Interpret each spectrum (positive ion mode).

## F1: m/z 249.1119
99.044 | 0.07 (C5H7O2+ loss of C9H10O2)
105.070 | 0.02
107.085 | 0.07 (C8H11+ loss of C6H6O4)
123.081 | 0.01
133.065 | 1.00 (C9H9O+ loss of C5H8O3)
151.075 | 0.13 (C9H11O2+ loss of C5H6O2)
249.112 | 0.10 (C14H17O4+ precursor)
What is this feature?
Composition C14H17O4+; not identified further. RT 5.8 min.

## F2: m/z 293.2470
81.070 | 0.15 (C6H9+)
95.086 | 0.26 (C7H11+ loss of C12H22O2)
109.101 | 0.14 (C8H13+ loss of C11H20O2)
135.117 | 0.13 (C10H15+ loss of C9H18O2)
149.133 | 0.10 (C11H17+ loss of C8H16O2)
175.148 | 0.10 (C13H19+ loss of C6H14O2)
201.164 | 0.22
231.211 | 0.13 (C17H27+ loss of C2H6O2)
257.226 | 1.00 (C19H29+ loss of 2 H2O)
275.237 | 0.44 (C19H31O+ loss of H2O)
What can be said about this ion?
Likely formula C19H32O2 ([M+H]+, ion C19H33O2+). RT 5.7 min.

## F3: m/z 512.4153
87.044 | 0.03
89.060 | 1.00 (C4H9O2+)
131.070 | 0.01
133.086 | 0.81 (C6H13O3+)
177.112 | 0.20 (C8H17O4+)
221.138 | 0.03
239.149 | 0.04 (C10H23O6+)
283.174 | 0.05 (C12H27O7+)
327.201 | 0.48 (C14H31O8+ loss of C12H27N)
447.347 | 0.02
Which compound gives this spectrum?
Likely formula C26H54O8 ([M+NH4]+, ion C26H58NO8+). Likely class: Organooxygen compounds. RT 5.7 min.
Chance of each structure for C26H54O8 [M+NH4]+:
  Dodecylheptaglycol, CCCCCCCCCCCCOCCOCCOCCOCCOCCOCCOCCO 30%
  CCCCCCCCCCC(C)OCCOCCOCCOCCOCCOCCOCCO (in silico) 5%
  none of these 65%

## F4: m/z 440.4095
81.070 | 0.03
84.081 | 0.03 (C5H10N+)
85.065 | 0.05 (C5H9O+)
102.091 | 0.14 (C5H12NO+)
123.117 | 0.04 (C9H15+)
283.263 | 0.48 (C18H35O2+ loss of C9H19NO)
300.289 | 0.10 (C18H38NO2+ loss of C9H16O)
340.321 | 0.68 (C21H42NO2+ loss of C6H12O)
384.347 | 0.02
440.410 | 1.00 (C27H54NO3+ precursor)
What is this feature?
Likely formula C27H53NO3 ([M+H]+, ion C27H54NO3+). Likely class: Fatty Acyls. RT 5.7 min.
Chance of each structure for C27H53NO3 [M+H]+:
  CCCCCCCCCCCCCCCC(=O)OCCN1C(C)(C)CC(O)CC1(C)C (in silico) 20%
  none of these 80%

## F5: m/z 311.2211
107.085 | 0.39 (C8H11+)
109.101 | 0.04 (C8H13+)
125.096 | 0.07 (C8H13O+ loss of C10H18O3)
135.080 | 0.15 (C9H11O+ loss of C9H20O3)
153.091 | 0.24 (C9H13O2+ loss of C9H18O2)
163.075 | 0.18 (C10H11O2+ loss of C8H20O2)
181.086 | 1.00 (C10H13O3+ loss of C8H18O)
199.096 | 0.18 (C10H15O4+ loss of C8H16)
258.229 | 0.06
276.240 | 0.04
What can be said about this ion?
Composition C18H31O4+; not identified further. RT 5.8 min.

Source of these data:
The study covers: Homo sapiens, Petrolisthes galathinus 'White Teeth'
Instrument: Q Exactive
Sample: extract: methanol-water (1:1); method: C18 reverse phase, ESI positive, Q Exactive
Project: phase2 1000 teeth
MassIVE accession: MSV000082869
